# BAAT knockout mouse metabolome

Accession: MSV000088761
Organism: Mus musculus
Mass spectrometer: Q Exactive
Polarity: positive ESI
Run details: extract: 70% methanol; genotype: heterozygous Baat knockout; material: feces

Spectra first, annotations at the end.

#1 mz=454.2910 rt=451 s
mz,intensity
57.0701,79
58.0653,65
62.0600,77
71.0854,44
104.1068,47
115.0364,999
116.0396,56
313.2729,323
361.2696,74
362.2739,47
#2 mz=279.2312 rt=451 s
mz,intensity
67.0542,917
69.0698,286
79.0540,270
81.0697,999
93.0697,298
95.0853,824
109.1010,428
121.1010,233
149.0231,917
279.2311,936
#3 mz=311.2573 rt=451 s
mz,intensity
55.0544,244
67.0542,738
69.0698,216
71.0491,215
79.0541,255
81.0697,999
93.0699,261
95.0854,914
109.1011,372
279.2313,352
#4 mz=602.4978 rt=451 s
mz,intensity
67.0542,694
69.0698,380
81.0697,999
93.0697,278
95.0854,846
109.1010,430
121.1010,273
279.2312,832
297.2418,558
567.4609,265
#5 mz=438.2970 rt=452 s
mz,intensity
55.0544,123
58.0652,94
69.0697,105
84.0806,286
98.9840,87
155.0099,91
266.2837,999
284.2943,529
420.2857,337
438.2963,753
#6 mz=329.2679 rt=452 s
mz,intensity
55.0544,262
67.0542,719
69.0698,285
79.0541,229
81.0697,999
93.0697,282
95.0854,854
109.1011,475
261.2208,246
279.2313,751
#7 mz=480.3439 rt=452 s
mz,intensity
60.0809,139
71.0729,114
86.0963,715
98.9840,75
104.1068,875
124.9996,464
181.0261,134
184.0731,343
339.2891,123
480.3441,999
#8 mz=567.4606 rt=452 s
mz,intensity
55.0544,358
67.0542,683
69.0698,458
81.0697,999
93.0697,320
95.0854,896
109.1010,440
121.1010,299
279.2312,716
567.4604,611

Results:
1 (454.2910): [M+H]+ of LPE 16:0, C21H44NO7P (rule-based lipid annotation).
Assigned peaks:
313.2729 = C19H37O3+
71.0854 = C5H11+
62.0600 = C2H8NO+
58.0653 = C3H8N+
57.0701 = C4H9+
2 (279.2312): Composition C18H31O2+; not identified further. Class: Fatty Acyls.
Assigned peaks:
279.2311 = C18H31O2+ (precursor)
121.1010 = C9H13+
109.1010 = C8H13+
95.0853 = C7H11+
93.0697 = C7H9+
81.0697 = C6H9+
79.0540 = C6H7+
69.0698 = C5H9+
67.0542 = C5H7+
3 (311.2573): Composition C19H35O3+; not identified further.
Assigned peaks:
279.2313 = C18H31O2+
109.1011 = C8H13+
95.0854 = C7H11+
93.0699 = C7H9+
81.0697 = C6H9+
79.0541 = C6H7+
71.0491 = C4H7O+
69.0698 = C5H9+
67.0542 = C5H7+
55.0544 = C4H7+
4 (602.4978): Composition C34H68NO7+; not identified further. (p = 0.94).
Assigned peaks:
567.4609 = C34H63O6+
297.2418 = C18H33O3+
279.2312 = C18H31O2+
121.1010 = C9H13+
109.1010 = C8H13+
95.0854 = C7H11+
93.0697 = C7H9+
81.0697 = C6H9+
69.0698 = C5H9+
67.0542 = C5H7+
5 (438.2970): Tentative: LPE O-16:1 (C21H44NO6P, [M+H]+). Double-bond position and branching are not determined.
Assigned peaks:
438.2963 = C21H45NO6P+ (precursor)
420.2857 = C21H43NO5P+
284.2943 = C18H38NO+
266.2837 = C18H36N+
155.0099 = C3H8O5P+
98.9840 = H4O4P+
84.0806 = C5H10N+
6 (329.2679): C19H37O4+; most likely C19H36O4 as [M+H]+. No structure assigned.
Assigned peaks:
279.2313 = C18H31O2+
261.2208 = C18H29O+
109.1011 = C8H13+
95.0854 = C7H11+
93.0697 = C7H9+
81.0697 = C6H9+
79.0541 = C6H7+
69.0698 = C5H9+
67.0542 = C5H7+
55.0544 = C4H7+
7 (480.3439): Composition C24H51NO6P+; not identified further.
Assigned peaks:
480.3441 = C24H51NO6P+ (precursor)
339.2891 = C21H39O3+
184.0731 = C5H15NO4P+
181.0261 = C5H10O5P+
124.9996 = C2H6O4P+
104.1068 = C5H14NO+
98.9840 = H4O4P+
86.0963 = C5H12N+
60.0809 = C3H10N+
8 (567.4606): Ion formula probably C34H63O6+. (p = 0.53).
Assigned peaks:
567.4604 = C34H63O6+ (precursor)
279.2312 = C18H31O2+
121.1010 = C9H13+
109.1010 = C8H13+
95.0854 = C7H11+
93.0697 = C7H9+
81.0697 = C6H9+
69.0698 = C5H9+
67.0542 = C5H7+
55.0544 = C4H7+
